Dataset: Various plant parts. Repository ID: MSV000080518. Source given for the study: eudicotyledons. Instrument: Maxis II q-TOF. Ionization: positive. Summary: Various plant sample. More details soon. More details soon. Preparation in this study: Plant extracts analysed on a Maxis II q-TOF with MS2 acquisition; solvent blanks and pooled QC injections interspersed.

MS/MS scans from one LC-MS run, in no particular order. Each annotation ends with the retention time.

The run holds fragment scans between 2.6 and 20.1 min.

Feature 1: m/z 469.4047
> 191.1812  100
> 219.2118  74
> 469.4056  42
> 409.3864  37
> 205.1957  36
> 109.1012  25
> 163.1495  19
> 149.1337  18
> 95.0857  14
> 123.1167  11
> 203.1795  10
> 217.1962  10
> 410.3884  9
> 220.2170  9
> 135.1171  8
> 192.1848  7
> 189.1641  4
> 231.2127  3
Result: Composition C32H53O2+; not identified further. Estimated probability 0.99. RT = 19.4 min.
Peaks: 469.4056: C32H53O2+ (precursor) | 409.3864: C30H49+ (loss of C2H4O2) | 219.2118: C16H27+ | 217.1962: C16H25+ | 205.1957: C15H25+ | 203.1795: C15H23+ | 191.1812: C14H23+ | 109.1012: C8H13+ | 95.0857: C7H11+

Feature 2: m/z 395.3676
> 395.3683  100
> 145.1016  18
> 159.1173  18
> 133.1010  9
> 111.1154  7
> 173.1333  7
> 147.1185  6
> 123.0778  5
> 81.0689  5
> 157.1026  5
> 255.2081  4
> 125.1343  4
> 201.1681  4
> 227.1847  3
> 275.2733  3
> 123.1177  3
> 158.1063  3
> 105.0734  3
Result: Composition C29H47+; not identified further. Estimated probability 0.91. RT = 19.4 min.
Chance of each structure: Ikshusterol, CCC(CCC(C)C1CCC2C3C(O)C=C4CC(O)CCC4(C)C3CCC12C)C(C)C as [M+H-2H2O]+: 12% | CCC(C=CC(C)C1CCC2C3C=CC45CC4CCC5(C)C3CCC12C)C(C)C as [M+H]+: 9% | CCC(CCC(C)C1CCC2C3C=CC4=CC=CCC4(C)C3CCC12C)C(C)C as [M+H]+: 8% | CCC(C=CC(C)C1CCC2C3CC=C4CC=CCC4(C)C3CCC12C)C(C)C as [M+H]+: 8% | none of these: 63%
Peaks: 395.3683: C29H47+ (precursor) | 275.2733: C20H35+ | 173.1333: C13H17+ | 157.1026: C12H13+ | 145.1016: C11H13+

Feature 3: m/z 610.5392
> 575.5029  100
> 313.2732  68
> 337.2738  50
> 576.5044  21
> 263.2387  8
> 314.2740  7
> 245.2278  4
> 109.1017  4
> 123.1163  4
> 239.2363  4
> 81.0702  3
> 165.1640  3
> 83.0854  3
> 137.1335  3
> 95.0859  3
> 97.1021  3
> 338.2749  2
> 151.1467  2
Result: Composition C37H72NO5+; not identified further. Estimated probability 1.00. RT = 19.5 min.
Peaks: 575.5029: C37H67O4+ (loss of H2O + NH3) | 337.2738: C21H37O3+ | 313.2732: C19H37O3+ | 263.2387: C18H31O+ | 245.2278: C18H29+

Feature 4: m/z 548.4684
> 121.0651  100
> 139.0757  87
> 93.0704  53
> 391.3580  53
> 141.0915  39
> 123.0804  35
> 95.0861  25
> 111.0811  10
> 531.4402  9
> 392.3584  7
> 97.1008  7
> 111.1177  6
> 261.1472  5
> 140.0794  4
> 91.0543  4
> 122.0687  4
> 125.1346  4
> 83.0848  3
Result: Likely formula C34H58O4 ([M+NH4]+, ion C34H62NO4+). Estimated probability 0.96. RT = 19.8 min.
Peaks: 531.4402: C34H59O4+ (loss of NH3) | 391.3580: C26H47O2+ | 141.0915: C8H13O2+ | 139.0757: C8H11O2+ | 123.0804: C8H11O+ | 121.0651: C8H9O+ | 111.1177: C8H15+ | 111.0811: C7H11O+ | 97.1008: C7H13+ | 95.0861: C7H11+ | 93.0704: C7H9+

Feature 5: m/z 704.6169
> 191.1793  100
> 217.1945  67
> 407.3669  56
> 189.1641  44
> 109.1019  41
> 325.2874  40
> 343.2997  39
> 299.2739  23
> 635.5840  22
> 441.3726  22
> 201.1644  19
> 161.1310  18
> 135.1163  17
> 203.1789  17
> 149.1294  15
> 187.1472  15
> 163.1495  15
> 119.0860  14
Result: Composition C44H82NO5+; not identified further. Estimated probability 0.97. RT = 19.6 min.
Peaks: 343.2997: C24H39O+ | 299.2739: C22H35+ | 217.1945: C16H25+ | 203.1789: C15H23+ | 201.1644: C15H21+ | 191.1793: C14H23+ | 189.1641: C14H21+ | 119.0860: C9H11+ | 109.1019: C8H13+

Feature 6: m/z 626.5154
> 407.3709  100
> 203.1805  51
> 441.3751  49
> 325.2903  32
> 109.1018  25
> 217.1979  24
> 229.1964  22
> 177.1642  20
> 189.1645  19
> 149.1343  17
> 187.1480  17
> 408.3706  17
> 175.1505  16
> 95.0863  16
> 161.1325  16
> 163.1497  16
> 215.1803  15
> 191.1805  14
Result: Likely formula C40H64O4 ([M+NH4]+, ion C40H68NO4+). Estimated probability 0.90. RT = 18.8 min.
Peaks: 441.3751: C30H49O2+ | 407.3709: C30H47+ | 325.2903: C24H37+ | 229.1964: C17H25+ | 215.1803: C16H23+ | 203.1805: C15H23+ | 191.1805: C14H23+ | 189.1645: C14H21+ | 187.1480: C14H19+ | 177.1642: C13H21+ | 109.1018: C8H13+ | 95.0863: C7H11+

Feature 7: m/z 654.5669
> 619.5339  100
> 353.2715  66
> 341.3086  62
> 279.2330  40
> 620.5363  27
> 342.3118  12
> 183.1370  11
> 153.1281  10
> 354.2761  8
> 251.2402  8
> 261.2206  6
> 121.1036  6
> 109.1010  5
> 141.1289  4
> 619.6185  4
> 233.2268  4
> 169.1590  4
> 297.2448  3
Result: Composition C39H76NO6+; not identified further. Likely class: Glycerolipids. Estimated probability 1.00. RT = 18.9 min.
Peaks: 619.5339: C39H71O5+ (loss of H2O + NH3) | 353.2715: C21H37O4+ | 279.2330: C18H31O2+ | 261.2206: C18H29O+ | 233.2268: C17H29+ | 153.1281: C10H17O+ | 141.1289: C9H17O+ | 109.1010: C8H13+

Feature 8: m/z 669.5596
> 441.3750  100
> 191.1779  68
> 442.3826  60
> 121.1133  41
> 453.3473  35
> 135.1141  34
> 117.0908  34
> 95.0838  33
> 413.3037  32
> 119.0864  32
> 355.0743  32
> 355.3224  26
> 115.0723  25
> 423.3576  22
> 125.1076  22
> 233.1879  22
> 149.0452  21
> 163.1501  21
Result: Composition C42H73N2O4+; not identified further. This ion alone may not settle the call. Estimated probability 0.91. RT = 19.3 min.
Peaks: 453.3473: C29H45N2O2+ | 442.3826: C30H50O2+• | 441.3750: C30H49O2+ | 423.3576: C25H47N2O3+ | 355.3224: C22H43O3+ | 233.1879: C11H25N2O3+ | 125.1076: C7H13N2+ | 119.0864: C9H11+ | 117.0908: C6H13O2+

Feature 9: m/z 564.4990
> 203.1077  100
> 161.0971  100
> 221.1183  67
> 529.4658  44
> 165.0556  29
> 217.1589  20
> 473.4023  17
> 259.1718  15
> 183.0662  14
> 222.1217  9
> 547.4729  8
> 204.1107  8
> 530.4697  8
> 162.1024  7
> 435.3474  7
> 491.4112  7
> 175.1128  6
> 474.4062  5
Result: Likely formula C35H62O4 ([M+NH4]+, ion C35H66NO4+). Estimated probability 0.96. RT = 18.9 min.
Chance of each structure for C35H62O4 [M+NH4]+: CCCCCCCCCCCCCCCCCCOC(=O)CC(O)c1cc(C(C)(C)C)c(O)c(C(C)(C)C)c1: 32% | CCCCCCCCCCCCCCCCCCOC(=O)C(CO)c1cc(C(C)(C)C)c(O)c(C(C)(C)C)c1: 4% | CCCCCCCCCCCCCCCCCCOC(=O)C(O)Cc1cc(C(C)(C)C)c(O)c(C(C)(C)C)c1: 4% | CCCCCCCCCCCCCCCCCCOC(=O)CCc1cc(C(C)(C)C)c(OO)c(C(C)(C)C)c1: 4% | none of these: 56%
Peaks: 547.4729: C35H63O4+ (loss of NH3) | 529.4658: C35H61O3+ (loss of H2O + NH3) | 491.4112: C31H55O4+ (loss of C4H11N) | 435.3474: C27H47O4+ | 259.1718: C17H23O2+ | 221.1183: C13H17O3+ | 217.1589: C15H21O+ | 203.1077: C13H15O2+ | 183.0662: C9H11O4+ | 175.1128: C12H15O+ | 165.0556: C9H9O3+ | 161.0971: C11H13O+

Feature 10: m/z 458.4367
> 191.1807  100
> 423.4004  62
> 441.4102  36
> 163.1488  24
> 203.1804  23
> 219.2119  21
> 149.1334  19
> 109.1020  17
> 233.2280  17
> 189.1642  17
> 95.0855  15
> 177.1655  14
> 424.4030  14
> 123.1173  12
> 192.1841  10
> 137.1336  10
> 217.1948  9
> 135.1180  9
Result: Composition C31H56NO+; not identified further. Estimated probability 0.98. RT = 18.5 min.
Peaks: 441.4102: C31H53O+ (loss of NH3) | 423.4004: C31H51+ (loss of H2O + NH3) | 233.2280: C17H29+ | 219.2119: C16H27+ | 217.1948: C16H25+ | 203.1804: C15H23+ | 191.1807: C14H23+ | 189.1642: C14H21+ | 177.1655: C13H21+ | 137.1336: C10H17+ | 109.1020: C8H13+ | 95.0855: C7H11+

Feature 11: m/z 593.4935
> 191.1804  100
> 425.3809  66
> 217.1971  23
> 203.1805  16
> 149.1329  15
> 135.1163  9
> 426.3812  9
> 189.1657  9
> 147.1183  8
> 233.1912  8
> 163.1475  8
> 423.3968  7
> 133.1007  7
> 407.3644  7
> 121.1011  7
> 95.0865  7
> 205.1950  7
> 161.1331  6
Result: Likely formula C40H64O3 ([M+H]+, ion C40H65O3+). Likely class: Prenol lipids. Estimated probability 0.98. RT = 19.1 min.
Peaks: 425.3809: C30H49O+ | 233.1912: C16H25O+ | 217.1971: C16H25+ | 205.1950: C15H25+ | 203.1805: C15H23+ | 191.1804: C14H23+ | 189.1657: C14H21+ | 95.0865: C7H11+

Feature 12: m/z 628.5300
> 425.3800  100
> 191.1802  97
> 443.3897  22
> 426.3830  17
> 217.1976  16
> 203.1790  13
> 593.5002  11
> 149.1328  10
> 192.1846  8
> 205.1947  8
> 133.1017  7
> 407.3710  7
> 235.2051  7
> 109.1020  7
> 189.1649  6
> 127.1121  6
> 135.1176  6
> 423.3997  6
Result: Likely formula C40H66O4 ([M+NH4]+, ion C40H70NO4+). Estimated probability 1.00. RT = 19.3 min.
Peaks: 443.3897: C30H51O2+ | 425.3800: C30H49O+ | 423.3997: C31H51+ | 407.3710: C30H47+ | 235.2051: C16H27O+ | 205.1947: C15H25+ | 203.1790: C15H23+ | 191.1802: C14H23+ | 189.1649: C14H21+ | 127.1121: C8H15O+ | 109.1020: C8H13+

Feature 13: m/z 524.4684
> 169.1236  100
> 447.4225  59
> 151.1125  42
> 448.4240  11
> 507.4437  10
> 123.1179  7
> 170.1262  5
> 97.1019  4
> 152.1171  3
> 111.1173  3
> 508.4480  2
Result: Likely formula C32H58O4 ([M+NH4]+, ion C32H62NO4+). Estimated probability 0.97. RT = 19.1 min.
Peaks: 507.4437: C32H59O4+ (loss of NH3) | 447.4225: C30H55O2+ (loss of C2H7NO2) | 169.1236: C10H17O2+ | 151.1125: C10H15O+

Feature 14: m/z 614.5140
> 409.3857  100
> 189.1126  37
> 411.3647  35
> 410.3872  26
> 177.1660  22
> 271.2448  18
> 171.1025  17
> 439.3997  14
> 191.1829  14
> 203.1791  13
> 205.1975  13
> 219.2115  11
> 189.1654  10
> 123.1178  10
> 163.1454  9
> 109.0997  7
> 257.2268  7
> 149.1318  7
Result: Likely formula C39H64O4 ([M+NH4]+, ion C39H68NO4+). Likely class: Prenol lipids. Estimated probability 0.95. RT = 18.9 min.
Peaks: 411.3647: C29H47O+ | 409.3857: C30H49+ | 271.2448: C20H31+ | 257.2268: C19H29+ | 219.2115: C16H27+ | 203.1791: C15H23+ | 189.1654: C14H21+ | 189.1126: C9H17O4+ | 171.1025: C9H15O3+

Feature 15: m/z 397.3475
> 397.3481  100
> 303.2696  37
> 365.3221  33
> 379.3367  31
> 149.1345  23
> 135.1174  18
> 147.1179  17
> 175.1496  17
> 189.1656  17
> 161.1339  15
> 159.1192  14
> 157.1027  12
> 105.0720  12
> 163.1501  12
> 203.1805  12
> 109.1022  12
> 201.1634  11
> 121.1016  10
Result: Composition C28H45O+; not identified further. Estimated probability 1.00. RT = 19.0 min.
Chance of each structure: Vitamin D2, C=C1CCC(O)CC1=CC=C1CCCC2(C)C1CCC2C(C)C=CC(C)C(C)C as [M+H]+: 14% | ergosta-7-ene-3beta,5alpha,6beta-triol, CC(C)C(C)CCC(C)C1CCC2C3=CC(O)C4(O)CC(O)CCC4(C)C3CCC21C as [M+H-2H2O]+: 5% | CC(C)C(C)CCC(C)C1CCC2C3CC=C4CC(O)CC(O)C4(C)C3C(O)CC12C as [M+H-2H2O]+: 4% | none of these: 77%
Peaks: 397.3481: C28H45O+ (precursor) | 379.3367: C28H43+ (loss of H2O) | 365.3221: C27H41+ (loss of CH4O) | 303.2696: C21H35O+ (loss of C7H10) | 203.1805: C15H23+ | 201.1634: C15H21+ | 189.1656: C14H21+ | 157.1027: C12H13+ | 109.1022: C8H13+

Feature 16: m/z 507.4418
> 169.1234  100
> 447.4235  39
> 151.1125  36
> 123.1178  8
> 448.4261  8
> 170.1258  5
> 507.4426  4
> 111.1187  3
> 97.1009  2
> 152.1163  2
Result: Composition C32H59O4+; not identified further. This ion alone may not settle the call. Estimated probability 0.95. RT = 19.1 min.
Peaks: 507.4426: C32H59O4+ (precursor) | 447.4235: C30H55O2+ (loss of C2H4O2) | 169.1234: C10H17O2+ | 151.1125: C10H15O+

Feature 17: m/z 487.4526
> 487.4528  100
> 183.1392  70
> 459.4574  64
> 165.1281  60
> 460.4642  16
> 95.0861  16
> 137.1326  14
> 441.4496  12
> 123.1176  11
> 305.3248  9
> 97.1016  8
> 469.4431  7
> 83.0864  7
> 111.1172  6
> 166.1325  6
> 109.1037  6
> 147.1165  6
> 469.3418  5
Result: Tentative composition C33H59O2+. Estimated probability 0.60. RT = 18.6 min.
Peaks: 487.4528: C33H59O2+ (precursor) | 469.4431: C33H57O+ (loss of H2O) | 459.4574: C32H59O+ (loss of CO) | 441.4496: C32H57+ (loss of CH2O2) | 183.1392: C11H19O2+ | 165.1281: C11H17O+ | 137.1326: C10H17+ | 111.1172: C8H15+ | 97.1016: C7H13+ | 95.0861: C7H11+ | 83.0864: C6H11+

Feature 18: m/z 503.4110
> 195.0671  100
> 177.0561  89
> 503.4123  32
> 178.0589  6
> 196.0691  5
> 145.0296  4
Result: Composition C32H55O4+; not identified further. Estimated probability 0.96. RT = 18.8 min.
Peaks: 503.4123: C32H55O4+ (precursor) | 195.0671: C10H11O4+ | 177.0561: C10H9O3+ | 145.0296: C9H5O2+

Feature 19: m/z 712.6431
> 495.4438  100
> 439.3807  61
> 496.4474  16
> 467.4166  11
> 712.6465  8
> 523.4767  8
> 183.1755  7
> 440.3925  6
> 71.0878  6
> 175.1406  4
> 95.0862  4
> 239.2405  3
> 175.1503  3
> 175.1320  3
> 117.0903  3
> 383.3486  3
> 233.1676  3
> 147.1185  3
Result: Lipid: TG 40:0 (C43H82O6, [M+NH4]+). Sum composition; the individual chains are not resolved. RT = 18.9 min.
Peaks: 712.6465: C43H86NO6+ (precursor) | 523.4767: C33H63O4+ | 495.4438: C31H59O4+ | 439.3807: C27H51O4+ | 183.1755: C12H23O+

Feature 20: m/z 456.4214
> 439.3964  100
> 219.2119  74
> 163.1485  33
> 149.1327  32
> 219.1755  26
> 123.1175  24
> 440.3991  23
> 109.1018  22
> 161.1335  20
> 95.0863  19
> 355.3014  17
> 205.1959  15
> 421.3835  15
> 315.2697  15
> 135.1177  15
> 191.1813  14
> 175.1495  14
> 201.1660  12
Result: Likely formula C31H50O ([M+NH4]+, ion C31H54NO+). Estimated probability 0.90. RT = 18.5 min.
Peaks: 439.3964: C31H51O+ (loss of NH3) | 421.3835: C31H49+ (loss of H2O + NH3) | 355.3014: C25H39O+ | 315.2697: C22H35O+ | 219.2119: C16H27+ | 219.1755: C15H23O+ | 205.1959: C15H25+ | 191.1813: C14H23+ | 109.1018: C8H13+ | 95.0863: C7H11+

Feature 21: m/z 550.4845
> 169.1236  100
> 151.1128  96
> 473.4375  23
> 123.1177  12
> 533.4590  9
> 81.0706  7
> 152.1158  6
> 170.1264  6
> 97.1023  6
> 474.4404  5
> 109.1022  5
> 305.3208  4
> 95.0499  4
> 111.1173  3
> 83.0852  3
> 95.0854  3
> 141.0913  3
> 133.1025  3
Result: Likely formula C34H60O4 ([M+NH4]+, ion C34H64NO4+). Estimated probability 0.99. RT = 19.2 min.
Peaks: 533.4590: C34H61O4+ (loss of NH3) | 473.4375: C32H57O2+ (loss of C2H7NO2) | 305.3208: C22H41+ | 169.1236: C10H17O2+ | 151.1128: C10H15O+ | 109.1022: C8H13+ | 97.1023: C7H13+ | 81.0706: C6H9+

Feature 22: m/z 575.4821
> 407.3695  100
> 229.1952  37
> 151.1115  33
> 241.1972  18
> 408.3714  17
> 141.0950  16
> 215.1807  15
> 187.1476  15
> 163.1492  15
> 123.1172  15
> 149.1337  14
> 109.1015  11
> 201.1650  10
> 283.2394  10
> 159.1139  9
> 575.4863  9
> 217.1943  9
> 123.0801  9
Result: Composition C40H63O2+; not identified further. Estimated probability 0.91. RT = 19.4 min.
Peaks: 575.4863: C40H63O2+ (precursor) | 407.3695: C30H47+ | 241.1972: C18H25+ | 229.1952: C17H25+ | 215.1807: C16H23+ | 201.1650: C15H21+ | 187.1476: C14H19+ | 151.1115: C10H15O+ | 123.0801: C8H11O+ | 109.1015: C8H13+

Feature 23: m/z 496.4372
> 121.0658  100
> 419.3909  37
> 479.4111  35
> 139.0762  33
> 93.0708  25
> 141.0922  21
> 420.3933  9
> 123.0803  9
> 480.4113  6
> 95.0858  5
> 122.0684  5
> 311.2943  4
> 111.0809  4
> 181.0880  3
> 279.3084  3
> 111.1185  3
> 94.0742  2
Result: Likely formula C30H54O4 ([M+NH4]+, ion C30H58NO4+). Estimated probability 0.98. RT = 18.8 min.
Peaks: 479.4111: C30H55O4+ (loss of NH3) | 419.3909: C28H51O2+ (loss of C2H7NO2) | 311.2943: C20H39O2+ | 141.0922: C8H13O2+ | 139.0762: C8H11O2+ | 123.0803: C8H11O+ | 121.0658: C8H9O+ | 95.0858: C7H11+ | 93.0708: C7H9+
